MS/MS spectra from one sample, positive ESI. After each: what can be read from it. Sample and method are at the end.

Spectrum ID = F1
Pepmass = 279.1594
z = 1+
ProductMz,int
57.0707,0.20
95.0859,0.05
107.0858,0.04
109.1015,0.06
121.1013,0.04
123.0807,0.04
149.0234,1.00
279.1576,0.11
C16H22O4, [M+H]+: Dibutyl phthalate or an isomer (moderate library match). CCCCOC(=O)c1ccccc1C(=O)OCCCC Ambiguous: Diisobutyl phthalate (CC(C)COC(=O)c1ccccc1C(=O)OCC(C)C) fits too. Retention 398 s.
Assigned peaks: 279.1576 precursor; 149.0234 C8H5O3+; 121.1013 C9H13+; 109.1015 C8H13+; 95.0859 C7H11+

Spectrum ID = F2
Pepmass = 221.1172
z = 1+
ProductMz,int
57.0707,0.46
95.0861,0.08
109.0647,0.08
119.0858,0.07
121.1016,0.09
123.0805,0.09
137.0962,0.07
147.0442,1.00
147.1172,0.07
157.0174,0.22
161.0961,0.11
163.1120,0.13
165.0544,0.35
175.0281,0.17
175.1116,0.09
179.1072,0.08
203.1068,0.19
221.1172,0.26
Likely formula C13H16O3 ([M+H]+, ion C13H17O3+). Retention 354 s.
Assigned peaks: 221.1172 precursor; 203.1068 C13H15O2+ (loss of H2O); 179.1072 C11H15O2+ (loss of C2H2O); 175.1116 C12H15O+ (loss of CH2O2); 165.0544 C9H9O3+ (loss of C4H8); 163.1120 C11H15O+ (loss of C2H2O2); 161.0961 C11H13O+ (loss of C2H4O2); 147.1172 C11H15+ (loss of C2H2O3); 147.0442 C9H7O2+ (loss of C4H10O); 137.0962 C9H13O+ (loss of C4H4O2); 121.1016 C9H13+; 119.0858 C9H11+; 109.0647 C7H9O+; 95.0861 C7H11+; 57.0707 C4H9+

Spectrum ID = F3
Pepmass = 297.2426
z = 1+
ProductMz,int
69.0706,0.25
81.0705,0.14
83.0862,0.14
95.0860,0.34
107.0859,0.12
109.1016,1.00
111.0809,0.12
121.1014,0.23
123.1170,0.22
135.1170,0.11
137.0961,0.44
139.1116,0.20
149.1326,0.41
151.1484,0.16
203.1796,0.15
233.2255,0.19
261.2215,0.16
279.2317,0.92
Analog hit: FA 18:2;O3 | [M+H-2H2O]+ | delta +4.0313 | +H4. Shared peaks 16, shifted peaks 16. Ion formula C18H33O3+. The link is tentative. Retention 370 s.
Assigned peaks: 279.2317 C18H31O2+ (loss of H2O); 261.2215 C18H29O+ (loss of 2 H2O); 151.1484 C11H19+; 149.1326 C11H17+; 139.1116 C9H15O+; 137.0961 C9H13O+; 135.1170 C10H15+; 123.1170 C9H15+; 121.1014 C9H13+; 111.0809 C7H11O+; 109.1016 C8H13+; 107.0859 C8H11+; 95.0860 C7H11+; 83.0862 C6H11+; 81.0705 C6H9+; 69.0706 C5H9+

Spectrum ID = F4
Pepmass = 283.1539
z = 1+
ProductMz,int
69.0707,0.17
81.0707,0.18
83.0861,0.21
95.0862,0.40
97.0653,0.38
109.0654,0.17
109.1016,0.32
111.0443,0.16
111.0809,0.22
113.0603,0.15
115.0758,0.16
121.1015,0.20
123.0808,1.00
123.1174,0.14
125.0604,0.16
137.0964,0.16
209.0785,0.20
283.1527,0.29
Likely formula C15H22O5 ([M+H]+, ion C15H23O5+). Retention 438 s.
Assigned peaks: 283.1527 precursor; 137.0964 C9H13O+; 125.0604 C7H9O2+; 123.1174 C9H15+; 121.1015 C9H13+; 115.0758 C6H11O2+; 113.0603 C6H9O2+; 111.0809 C7H11O+; 111.0443 C6H7O2+; 109.1016 C8H13+; 109.0654 C7H9O+; 97.0653 C6H9O+; 95.0862 C7H11+; 83.0861 C6H11+; 81.0707 C6H9+; 69.0707 C5H9+

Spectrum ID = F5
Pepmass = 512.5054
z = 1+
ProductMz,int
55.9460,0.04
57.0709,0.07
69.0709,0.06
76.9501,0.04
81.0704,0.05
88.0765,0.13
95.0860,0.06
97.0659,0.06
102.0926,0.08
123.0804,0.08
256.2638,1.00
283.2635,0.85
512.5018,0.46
Ion formula C32H66NO3+; adduct and structure open. Retention 449 s.
Assigned peaks: 512.5018 precursor; 283.2635 C18H35O2+; 256.2638 C16H34NO+; 102.0926 C5H12NO+; 97.0659 C6H9O+; 95.0860 C7H11+; 88.0765 C4H10NO+; 81.0704 C6H9+; 69.0709 C5H9+; 57.0709 C4H9+

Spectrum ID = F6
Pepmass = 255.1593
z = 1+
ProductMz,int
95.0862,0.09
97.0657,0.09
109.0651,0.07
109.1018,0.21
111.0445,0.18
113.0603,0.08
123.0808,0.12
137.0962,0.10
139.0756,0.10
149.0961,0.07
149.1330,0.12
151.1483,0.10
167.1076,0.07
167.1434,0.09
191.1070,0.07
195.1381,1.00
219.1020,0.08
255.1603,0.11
Ion formula C14H23O4+; adduct and structure open. Retention 283 s.
Assigned peaks: 255.1603 precursor; 195.1381 C12H19O2+ (loss of C2H4O2); 191.1070 C12H15O2+ (loss of C2H8O2); 167.1434 C11H19O+ (loss of C3H4O3); 167.1076 C10H15O2+ (loss of C4H8O2); 151.1483 C11H19+; 149.1330 C11H17+; 149.0961 C10H13O+; 139.0756 C8H11O2+; 137.0962 C9H13O+; 113.0603 C6H9O2+; 111.0445 C6H7O2+; 109.1018 C8H13+; 109.0651 C7H9O+; 97.0657 C6H9O+; 95.0862 C7H11+

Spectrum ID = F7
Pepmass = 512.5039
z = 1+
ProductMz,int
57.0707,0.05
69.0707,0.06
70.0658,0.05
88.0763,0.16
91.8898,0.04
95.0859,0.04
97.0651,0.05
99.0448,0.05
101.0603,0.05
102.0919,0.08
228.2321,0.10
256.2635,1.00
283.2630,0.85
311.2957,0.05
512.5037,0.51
Ion formula C32H66NO3+; adduct and structure open. Retention 470 s.
Assigned peaks: 512.5037 precursor; 311.2957 C20H39O2+; 283.2630 C18H35O2+; 256.2635 C16H34NO+; 228.2321 C14H30NO+; 102.0919 C5H12NO+; 101.0603 C5H9O2+; 99.0448 C5H7O2+; 97.0651 C6H9O+; 95.0859 C7H11+; 88.0763 C4H10NO+; 70.0658 C4H8N+; 69.0707 C5H9+; 57.0707 C4H9+

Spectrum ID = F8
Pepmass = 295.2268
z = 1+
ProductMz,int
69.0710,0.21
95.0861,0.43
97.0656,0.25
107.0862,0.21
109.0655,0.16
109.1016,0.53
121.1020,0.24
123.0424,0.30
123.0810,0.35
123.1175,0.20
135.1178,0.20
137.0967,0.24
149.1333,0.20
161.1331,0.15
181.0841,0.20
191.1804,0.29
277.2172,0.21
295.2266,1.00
Ion formula C18H31O3+; adduct and structure open. Retention 349 s.
Assigned peaks: 295.2266 precursor; 277.2172 C18H29O2+ (loss of H2O); 191.1804 C14H23+; 161.1331 C12H17+; 149.1333 C11H17+; 137.0967 C9H13O+; 135.1178 C10H15+; 123.1175 C9H15+; 121.1020 C9H13+; 109.1016 C8H13+; 109.0655 C7H9O+; 107.0862 C8H11+; 97.0656 C6H9O+; 95.0861 C7H11+; 69.0710 C5H9+

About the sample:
Acquired on: Q Exactive
Run type: blank
Method: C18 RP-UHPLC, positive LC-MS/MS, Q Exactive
Project: SEED - Hyperbaric Follow-Up Nov 2020
